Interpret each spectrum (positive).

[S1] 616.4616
504.9572 : 35; 177.1127 : 59 (C8H17O4+); 165.0607 : 29; 151.0360 : 29; 133.0858 : 465 (C6H13O3+); 131.0697 : 31
117.0905 : 46 (C6H13O2+); 99.1170 : 30; 89.0596 : 999 (C4H9O2+); 87.0438 : 46 (C4H7O2+); 85.1011 : 177 (C6H13+); 83.0855 : 27
73.0648 : 43 (C4H9O+); 71.0854 : 204 (C5H11+); 57.0700 : 140 (C4H9+); 54.0153 : 27
Call: Likely formula C30H62O11 ([M+NH4]+, ion C30H66NO11+). Confidence 0.98. Retention 647 s.
Structure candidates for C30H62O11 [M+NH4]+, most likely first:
- CCCCCCCCCCOCCOCCOCCOCCOCCOCCOCCOCCOCCOCCO 0.46
- not listed 0.54

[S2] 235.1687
235.1688 : 999 (C15H23O2+ precursor); 218.1221 : 5; 201.1413 : 7; 187.1173 : 7; 179.1064 : 220 (C11H15O2+ (C4H8 lost)); 179.0699 : 10
57.0700 : 123 (C4H9+)
Call: Likely formula C15H22O2 ([M+H]+, ion C15H23O2+). Confidence 0.97. Retention 646 s.
Structure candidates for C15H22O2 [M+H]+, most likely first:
- 3,5-Ditert-butyl-4-hydroxybenzaldehyde, CC(C)(C)c1cc(C=O)cc(C(C)(C)C)c1O 0.47
- butan-2-yl 4-tert-butylbenzoate, CCC(C)OC(=O)c1ccc(C(C)(C)C)cc1 0.03
- 3,5-Di-tert-butylsalicylaldehyde, CC(C)(C)c1cc(C=O)c(O)c(C(C)(C)C)c1 0.03
- not listed 0.47

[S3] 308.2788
151.0963 : 259 (C6H15O4+); 133.0858 : 194; 107.0701 : 46 (C4H11O3+); 99.1167 : 25; 89.0596 : 999; 85.1011 : 236 (C6H13+)
83.0854 : 18; 73.0648 : 15; 71.0855 : 267 (C5H11+); 57.0701 : 150 (C4H9+)
Call: Likely formula C16H34O4 ([M+NH4]+, ion C16H38NO4+). Confidence 0.96. Retention 651 s.
Structure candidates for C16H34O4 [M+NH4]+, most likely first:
- 2-[2-(2-decoxyethoxy)ethoxy]ethanol, CCCCCCCCCCOCCOCCOCCO 0.49
- 2-[2-[2-(8-methylnonoxy)ethoxy]ethoxy]ethanol, CC(C)CCCCCCCOCCOCCOCCO 0.14
- 2-[2-[2-(3-methylnonoxy)ethoxy]ethoxy]ethanol, CCCCCCC(C)CCOCCOCCOCCO 0.06
- 2-[2-[2-(7-methylnonoxy)ethoxy]ethoxy]ethanol, CCC(C)CCCCCCOCCOCCOCCO 0.04
- not listed 0.27

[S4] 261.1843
201.1636 : 481 (C15H21+ (C2H4O2 lost)); 186.1396 : 18; 173.1322 : 213 (C13H17+ (C4H8O2 lost)); 167.0225 : 10; 159.1166 : 224 (C12H15+); 145.1010 : 271 (C11H13+)
131.0854 : 123 (C10H11+); 121.1012 : 22; 119.0854 : 583 (C9H11+); 117.0698 : 23; 109.1010 : 259 (C8H13+); 107.0854 : 55 (C8H11+)
105.0698 : 999 (C8H9+); 95.0855 : 150 (C7H11+); 93.0696 : 20; 83.0854 : 72 (C6H11+); 81.0696 : 14
Call: Ion formula C17H25O2+; adduct and structure open. Confidence 1.00. Retention 639 s.

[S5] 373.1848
253.1433 : 44 (C14H21O4+); 169.0493 : 999 (C8H9O4+); 127.0388 : 138 (C6H7O3+); 120.0521 : 20; 119.0490 : 68 (C8H7O+); 109.1011 : 311 (C8H13+)
109.0283 : 557 (C6H5O2+); 99.0441 : 26; 93.0920 : 12; 83.0490 : 44 (C5H7O+); 81.0333 : 85 (C5H5O+); 67.0541 : 61 (C5H7+)
57.0700 : 25
Call: Ion formula C18H29O8+; adduct and structure open. Confidence 0.94. Retention 645 s.

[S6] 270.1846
270.1847 : 999 (C18H24NO+ precursor); 252.1742 : 39 (C18H22N+ (H2O lost)); 214.1222 : 283 (C14H16NO+ (C4H8 lost)); 196.1122 : 22 (C14H14N+ (C4H10O lost)); 186.1277 : 18 (C13H16N+ (C5H8O lost)); 177.1271 : 143 (C12H17O+ (C6H7N lost))
174.0912 : 12 (C11H12NO+ (C7H12 lost)); 159.1165 : 135 (C12H15+); 149.1321 : 46 (C11H17+); 148.1118 : 21 (C10H14N+); 135.1166 : 258 (C10H15+); 135.0803 : 69 (C9H11O+)
134.0963 : 35 (C9H12N+); 133.1007 : 10; 121.1011 : 30 (C9H13+); 121.0648 : 19 (C8H9O+); 119.0853 : 10; 107.0854 : 44 (C8H11+)
94.0652 : 22 (C6H8N+); 93.0696 : 10; 93.0572 : 11; 69.0335 : 51 (C4H5O+)
Call: Ion formula C18H24NO+; adduct and structure open. Confidence 1.00. Retention 642 s.

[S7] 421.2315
421.2322 : 868 (C18H39NaO7P+ precursor); 321.1431 : 835 (C12H27NaO6P+); 321.1039 : 17; 221.0547 : 355 (C6H15NaO5P+); 203.0442 : 222 (C6H13NaO4P+); 146.9815 : 999 (C2H5NaO4P+)
141.0886 : 49 (C6H14NaO2+); 120.9664 : 13; 89.0596 : 17
Call: Likely formula C18H39O7P ([M+Na]+, ion C18H39NaO7P+). Confidence 1.00. Retention 652 s.
Structure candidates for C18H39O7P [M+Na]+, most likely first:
- Tri(butoxyethyl)phosphate, CCCCOCCOP(=O)(OCCOCCCC)OCCOCCCC 0.17
- not listed 0.83

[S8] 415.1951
253.1431 : 42 (C14H21O4+); 169.0493 : 999 (C8H9O4+); 127.0389 : 84 (C6H7O3+); 109.1010 : 198 (C8H13+); 109.0283 : 315 (C6H5O2+); 99.0439 : 67 (C5H7O2+)
97.0282 : 10; 81.0334 : 53 (C5H5O+); 67.0543 : 38; 57.0700 : 19
Call: Ion formula C20H31O9+; adduct and structure open. Confidence 0.99. Retention 659 s.

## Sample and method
Organism or sample type: Nicotiana benthamiana
Instrument: Q Exactive
Preparation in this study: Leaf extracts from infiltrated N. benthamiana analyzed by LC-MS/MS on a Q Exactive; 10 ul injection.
Treatment: no labeled substrate
Material: leaf
Genotype: expressing PmSPS1
Data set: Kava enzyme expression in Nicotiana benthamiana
